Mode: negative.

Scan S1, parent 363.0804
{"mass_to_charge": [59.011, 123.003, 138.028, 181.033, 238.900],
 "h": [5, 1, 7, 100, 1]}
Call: Ion formula C12H11N8O6-; adduct and structure open. Class: Imidazopyrimidines. Confidence 0.98.

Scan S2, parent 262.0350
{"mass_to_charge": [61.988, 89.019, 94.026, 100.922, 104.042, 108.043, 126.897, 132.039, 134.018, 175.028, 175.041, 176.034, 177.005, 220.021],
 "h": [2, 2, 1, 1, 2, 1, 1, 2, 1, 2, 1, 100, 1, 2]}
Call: Ion C12H8NO6-, likely [M-H]- of C12H9NO6; structure open. Confidence 0.96.
Peak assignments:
176.034 C9H6NO3- (C3H2O3 lost)

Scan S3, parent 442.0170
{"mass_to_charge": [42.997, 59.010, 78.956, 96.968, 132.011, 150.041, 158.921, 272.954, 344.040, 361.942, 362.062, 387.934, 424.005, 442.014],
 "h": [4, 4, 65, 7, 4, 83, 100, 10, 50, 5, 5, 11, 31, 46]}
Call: [M-H]-, C10H15N5O11P2, Nc1nc(=O)c2ncn(C3OC(COP(=O)(O)OP(=O)(O)O)C(O)C3O)c2[nH]1, Guanosine diphosphate [level 2]. Belongs to Nucleosides, nucleotides, and analogues / Purine nucleotides.
Peak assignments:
442.014 C10H14N5O11P2- precursor
424.005 C10H12N5O10P2- (H2O lost)
96.968 H2O4P- dihydrogen phosphate

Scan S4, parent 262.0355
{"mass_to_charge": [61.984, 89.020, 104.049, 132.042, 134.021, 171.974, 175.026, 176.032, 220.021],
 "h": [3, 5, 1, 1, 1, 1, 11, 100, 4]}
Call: Ion C12H8NO6-, likely [M-H]- of C12H9NO6; structure open. Confidence 0.96.
Peak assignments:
176.032 C9H6NO3- (C3H2O3 lost)

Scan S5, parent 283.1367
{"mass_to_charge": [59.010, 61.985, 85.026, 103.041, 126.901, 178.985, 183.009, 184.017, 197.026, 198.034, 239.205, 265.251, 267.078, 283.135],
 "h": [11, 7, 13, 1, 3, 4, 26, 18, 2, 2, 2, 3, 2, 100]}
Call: Ion formula C15H23O3S-; adduct and structure open. Confidence 0.94.
Peak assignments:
283.135 C15H23O3S- precursor
197.026 C9H9O3S- (C6H14 lost)
183.009 C8H7O3S- (C7H16 lost)

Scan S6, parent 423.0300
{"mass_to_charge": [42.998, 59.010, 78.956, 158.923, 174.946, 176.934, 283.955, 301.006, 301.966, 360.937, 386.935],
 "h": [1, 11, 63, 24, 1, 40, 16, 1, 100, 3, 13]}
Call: [M-H]-, C12H18N4O7P2S, Cc1ncc(C[n+]2csc(CCOP(=O)(O)OP(=O)([O-])O)c2C)c(N)n1, Thiamine pyrophosphate [level 2]. (Organoheterocyclic compounds > Diazines).

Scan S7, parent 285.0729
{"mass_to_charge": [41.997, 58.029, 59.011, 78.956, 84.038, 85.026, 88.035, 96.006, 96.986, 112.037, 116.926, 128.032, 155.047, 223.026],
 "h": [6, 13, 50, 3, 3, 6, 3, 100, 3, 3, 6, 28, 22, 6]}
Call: Ion C11H13N2O7-, likely [M-H]- of C11H14N2O7; structure open. Class: Carboxylic acids and derivatives. Confidence 0.92.
Peak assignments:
128.032 C5H6NO3- (C6H7NO4 lost)
58.029 C2H4NO-
41.997 CNO-
Chance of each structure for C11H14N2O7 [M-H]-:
CC(=O)NC1CC(=O)N(C(CCC(=O)O)C(=O)O)C1=O (in silico) (20%)
none of these (80%)

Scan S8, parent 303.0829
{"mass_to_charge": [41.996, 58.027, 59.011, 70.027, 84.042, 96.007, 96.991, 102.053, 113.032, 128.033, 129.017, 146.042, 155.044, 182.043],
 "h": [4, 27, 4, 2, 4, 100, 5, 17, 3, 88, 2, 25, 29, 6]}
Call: spaglumic acid, C11H16N2O8, [M-H]-, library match (level 2). SMILES CC(=O)NC(CC(=O)O)C(=O)NC(CCC(=O)O)C(=O)O. Belongs to Organic acids and derivatives / Carboxylic acids and derivatives.
Peak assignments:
182.043 C8H8NO4- (C3H7NO4 lost)
155.044 C6H7N2O3- (C5H8O5 lost)
129.017 C5H5O4- (*C(CCC(=O)O)C(=O)O)
128.033 C5H6NO3- (*C(CC(=O)O)NC(C)=O)
96.991 C4HO3-
96.007 C4H2NO2-

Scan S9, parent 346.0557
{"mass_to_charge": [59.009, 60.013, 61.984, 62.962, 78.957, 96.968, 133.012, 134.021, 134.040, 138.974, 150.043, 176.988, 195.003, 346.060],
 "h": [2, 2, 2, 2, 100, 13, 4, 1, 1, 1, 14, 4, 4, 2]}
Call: 2'-Deoxyguanosine 5'-monophosphate, C10H14N5O7P, [M-H]-, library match (level 2). SMILES Nc1nc(=O)c2ncn(C3CC(O)C(COP(=O)(O)O)O3)c2[nH]1. Class: Nucleosides, nucleotides, and analogues > Purine nucleotides.
Peak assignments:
96.968 H2O4P- dihydrogen phosphate
78.957 O3P- metaphosphate

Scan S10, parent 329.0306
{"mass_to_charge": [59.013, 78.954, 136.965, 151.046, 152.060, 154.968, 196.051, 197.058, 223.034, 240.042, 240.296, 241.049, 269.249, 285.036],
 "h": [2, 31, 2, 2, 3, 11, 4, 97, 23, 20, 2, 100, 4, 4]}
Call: Ion C16H9O8-, likely [M-H]- of C16H10O8; structure open. Class: Carboxylic acids and derivatives. Confidence 0.92.
Peak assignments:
241.049 C14H9O4- (C2O4 lost)
197.058 C13H9O2- (C3O6 lost)
Chance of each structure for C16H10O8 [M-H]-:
4-(3,4-dicarboxyphenyl)phthalic acid, O=C(O)c1ccc(-c2ccc(C(=O)O)c(C(=O)O)c2)cc1C(=O)O (30%)
5-(3,5-dicarboxyphenyl)benzene-1,3-dicarboxylic acid, O=C(O)c1cc(C(=O)O)cc(-c2cc(C(=O)O)cc(C(=O)O)c2)c1 (15%)
none of these (55%)

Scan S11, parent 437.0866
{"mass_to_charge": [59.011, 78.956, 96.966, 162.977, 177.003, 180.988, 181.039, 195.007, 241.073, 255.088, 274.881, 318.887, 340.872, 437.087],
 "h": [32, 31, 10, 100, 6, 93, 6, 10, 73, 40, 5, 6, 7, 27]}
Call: Ion formula C17H18N4O8P-; adduct and structure open. Class: Pteridines and derivatives. Confidence 0.94.
Peak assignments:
241.073 C10H14N2O3P- (C7H4N2O5 lost)
162.977 C4H4O5P-

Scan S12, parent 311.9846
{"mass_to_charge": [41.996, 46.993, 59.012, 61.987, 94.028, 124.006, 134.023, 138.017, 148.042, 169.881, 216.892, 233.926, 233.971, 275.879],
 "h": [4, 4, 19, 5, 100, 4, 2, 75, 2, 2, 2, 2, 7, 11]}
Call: Ion C13H8Cl2NO4-, likely [M-H]- of C13H9Cl2NO4; structure open. Confidence 0.94.
Peak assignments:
138.017 C6H4NO3- (C7H4Cl2O lost)
94.028 C5H4NO-
59.012 C2H3O2-

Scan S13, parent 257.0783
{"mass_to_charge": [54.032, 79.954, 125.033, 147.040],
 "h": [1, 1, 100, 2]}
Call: Ion C10H13N2O6-, likely [M-H]- of C10H14N2O6; structure open. Confidence 0.92.
Peak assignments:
125.033 C5H5N2O2- (C5H8O4 lost)
Chance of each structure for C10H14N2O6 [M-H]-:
5-Methyluridine, Cc1cn(C2OC(CO)C(O)C2O)c(=O)[nH]c1=O (19%)
Imidazoleacetic acid riboside, O=C(O)Cc1cn(C2OC(CO)C(O)C2O)cn1 (3%)
none of these (78%)

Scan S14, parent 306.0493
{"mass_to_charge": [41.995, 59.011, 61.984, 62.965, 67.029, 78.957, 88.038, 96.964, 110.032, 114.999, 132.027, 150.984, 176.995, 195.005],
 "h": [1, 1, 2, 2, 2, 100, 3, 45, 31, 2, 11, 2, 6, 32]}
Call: C9H14N3O7P, seen as [M-H]-. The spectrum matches 2'-deoxycytidine 5'-monophosphate, Nc1ccn(C2CC(O)C(COP(=O)(O)O)O2)c(=O)n1 (MSI level 2). Compound class: Pyrimidine nucleotides.
Peak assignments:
195.005 C5H8O6P- (*C1CC(O)C(COP(=O)(O)O)O1)
78.957 O3P- metaphosphate

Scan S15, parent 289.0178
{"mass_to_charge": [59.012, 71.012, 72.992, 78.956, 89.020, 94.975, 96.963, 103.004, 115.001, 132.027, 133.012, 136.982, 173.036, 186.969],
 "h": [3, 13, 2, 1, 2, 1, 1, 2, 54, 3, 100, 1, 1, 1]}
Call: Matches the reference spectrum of Malic acid. Formula C4H6O5, ion [2M+Na-2H]-, structure O=C(O)CC(O)C(=O)O. No standard was run, so an isomer is possible. Compound class: Hydroxy acids and derivatives.
Peak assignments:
133.012 C4H5O5- (C4H5NaO5 lost)
72.992 C2HO3-
59.012 C2H3O2- acetate or sugar cross-ring ion

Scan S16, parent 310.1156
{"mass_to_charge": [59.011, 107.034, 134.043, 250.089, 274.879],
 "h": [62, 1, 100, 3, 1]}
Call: Ion C12H16N5O5-, likely [M-H]- of C12H17N5O5; structure open. Confidence 0.92.
Peak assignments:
134.043 C4H8NO4- (C8H8N4O lost)

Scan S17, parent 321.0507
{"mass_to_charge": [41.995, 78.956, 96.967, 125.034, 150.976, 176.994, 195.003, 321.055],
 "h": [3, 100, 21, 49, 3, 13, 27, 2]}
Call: Putatively Thymidine 5'-monophosphate (C10H15N2O8P, [M-H]-): C1(COP(=O)(O)O)OC(n2cc(C)c(=O)[nH]c2=O)CC1O Stereochemistry is not determined. (Nucleosides, nucleotides, and analogues / Pyrimidine nucleotides).
Peak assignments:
176.994 C5H6O5P- (C5H8N2O3 lost)
125.034 C5H5N2O2- (*n1cc(C)c(=O)[nH]c1=O)

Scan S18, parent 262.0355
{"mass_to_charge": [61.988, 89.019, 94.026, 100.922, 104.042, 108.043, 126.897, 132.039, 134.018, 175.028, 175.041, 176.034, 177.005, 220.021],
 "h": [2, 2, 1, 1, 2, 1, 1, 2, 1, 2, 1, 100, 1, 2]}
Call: Ion C12H8NO6-, likely [M-H]- of C12H9NO6; structure open. Confidence 0.96.
Peak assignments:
176.034 C9H6NO3- (C3H2O3 lost)

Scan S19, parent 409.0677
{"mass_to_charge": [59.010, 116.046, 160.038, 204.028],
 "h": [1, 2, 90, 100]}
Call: Ion formula C20H13N2O8-; adduct and structure open. Confidence 0.94.
Peak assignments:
204.028 C10H6NO4-
160.038 C9H6NO2-

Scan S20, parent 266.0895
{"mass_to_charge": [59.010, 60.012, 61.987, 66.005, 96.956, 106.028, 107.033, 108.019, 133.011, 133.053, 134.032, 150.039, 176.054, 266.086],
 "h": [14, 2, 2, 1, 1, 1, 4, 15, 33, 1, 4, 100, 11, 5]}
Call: [M-H]- of 2'-Deoxyguanosine (C10H13N5O4); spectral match. Nc1nc2c(ncn2C2CC(O)C(CO)O2)c(=O)[nH]1 A positional isomer or stereoisomer could give the same spectrum. Compound class: Nucleosides, nucleotides, and analogues > Purine nucleosides.
Peak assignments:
266.086 C10H12N5O4- precursor
176.054 C7H6N5O- (C3H6O3 lost)
150.039 C5H4N5O- (*n1cnc2c(=O)[nH]c(N)nc21)
108.019 C4H2N3O- (C6H10N2O3 lost)
107.033 C3H7O4- (C7H5N5 lost)
106.028 C6H4NO- (C4H8N4O3 lost)

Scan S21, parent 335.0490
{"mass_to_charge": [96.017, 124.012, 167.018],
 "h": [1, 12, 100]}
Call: Ion formula C10H7N8O6-; adduct and structure open. Confidence 0.95.
Peak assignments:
167.018 C5H3N4O3- (C5H4N4O3 lost)

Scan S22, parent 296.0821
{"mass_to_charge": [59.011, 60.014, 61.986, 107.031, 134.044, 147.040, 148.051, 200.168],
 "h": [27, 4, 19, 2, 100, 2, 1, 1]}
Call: Ion formula C11H14N5O3S-; adduct and structure open. Confidence 1.00.

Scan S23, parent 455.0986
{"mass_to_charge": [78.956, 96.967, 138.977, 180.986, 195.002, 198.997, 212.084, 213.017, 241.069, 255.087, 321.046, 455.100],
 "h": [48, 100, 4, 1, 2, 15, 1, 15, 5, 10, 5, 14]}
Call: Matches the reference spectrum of flavin mononucleotide. Formula C17H21N4O9P, ion [M-H]-, structure c1(C)cc2nc3c(=O)[nH]c(=O)nc-3n(CC(O)C(O)C(O)COP(=O)(O)O)c2cc1C. No standard was run, so an isomer is possible. Compound class: Nucleosides, nucleotides, and analogues > Flavin nucleotides.
Peak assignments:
138.977 C2H4O5P-
96.967 H2O4P- dihydrogen phosphate

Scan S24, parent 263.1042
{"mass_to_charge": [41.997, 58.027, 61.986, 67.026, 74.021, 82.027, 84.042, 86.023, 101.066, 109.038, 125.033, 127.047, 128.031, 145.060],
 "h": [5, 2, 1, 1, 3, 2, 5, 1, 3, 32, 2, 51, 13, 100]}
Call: [M-H]-, C13H16N2O4, C(CC(NC(=O)Cc1ccccc1)C(=O)O)C(N)=O, Phenylacetylglutamine [level 2]. Class: Organic acids and derivatives > Carboxylic acids and derivatives.
Peak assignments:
145.060 C5H9N2O3- (*NC(CCC(N)=O)C(=O)O)
109.038 C5H5N2O- (C8H10O3 lost)
86.023 C3H4NO2- (C10H11NO2 lost)

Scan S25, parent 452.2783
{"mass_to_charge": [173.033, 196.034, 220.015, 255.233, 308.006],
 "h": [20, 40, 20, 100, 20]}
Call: LPE 16:0, C21H44NO7P, [M-H]-; lysophosphatidylethanolamine by its class-specific fragments.

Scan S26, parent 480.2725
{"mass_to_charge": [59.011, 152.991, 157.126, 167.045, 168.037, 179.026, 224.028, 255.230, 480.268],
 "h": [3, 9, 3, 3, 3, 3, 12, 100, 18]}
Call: Ion C22H43NO8P-, likely [M-H]- of C22H44NO8P; structure open. Class: Glycerophospholipids. Confidence 0.97.
Peak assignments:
480.268 C22H43NO8P- precursor
255.230 C16H31O2-
224.028 C6H11NO6P-
Chance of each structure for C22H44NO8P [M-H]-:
CCCCCCCCCCCCCCCC(=O)OCC(O)COP(=O)(O)OCCNC=O (in silico) (10%)
CCCCCCCCCCCCCCCC(=O)OCC(COP(=O)(O)OCCN)OC=O (in silico) (7%)
none of these (83%)

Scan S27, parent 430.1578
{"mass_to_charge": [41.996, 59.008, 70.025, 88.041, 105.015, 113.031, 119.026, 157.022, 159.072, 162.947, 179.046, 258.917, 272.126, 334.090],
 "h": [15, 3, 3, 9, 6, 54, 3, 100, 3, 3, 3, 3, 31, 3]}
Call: No confident match or formula.

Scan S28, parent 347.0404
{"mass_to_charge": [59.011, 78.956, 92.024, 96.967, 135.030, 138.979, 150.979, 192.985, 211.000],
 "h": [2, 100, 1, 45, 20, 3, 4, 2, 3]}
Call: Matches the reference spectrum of Inosine-5'-monophosphate. Formula C10H13N4O8P, ion [M-H]-, structure O=c1[nH]cnc2c1ncn2C1OC(COP(=O)(O)O)C(O)C1O. (Nucleosides, nucleotides, and analogues > Purine nucleotides).
Peak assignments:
96.967 H2O4P- dihydrogen phosphate

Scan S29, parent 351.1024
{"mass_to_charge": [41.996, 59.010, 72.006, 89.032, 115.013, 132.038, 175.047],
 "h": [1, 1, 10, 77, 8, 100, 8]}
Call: Ion formula C8H15N8O8-; adduct and structure open. Class: Carboxylic acids and derivatives. Confidence 0.99.
Peak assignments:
115.013 C3H3N2O3-
Chance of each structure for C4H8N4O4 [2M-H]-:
Allantoic acid, NC(=O)NC(NC(N)=O)C(=O)O (30%)
none of these (70%)

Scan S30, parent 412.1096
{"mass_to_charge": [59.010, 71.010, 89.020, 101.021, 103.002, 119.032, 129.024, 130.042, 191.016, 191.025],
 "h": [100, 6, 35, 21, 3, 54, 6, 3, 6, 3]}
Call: Unassigned.
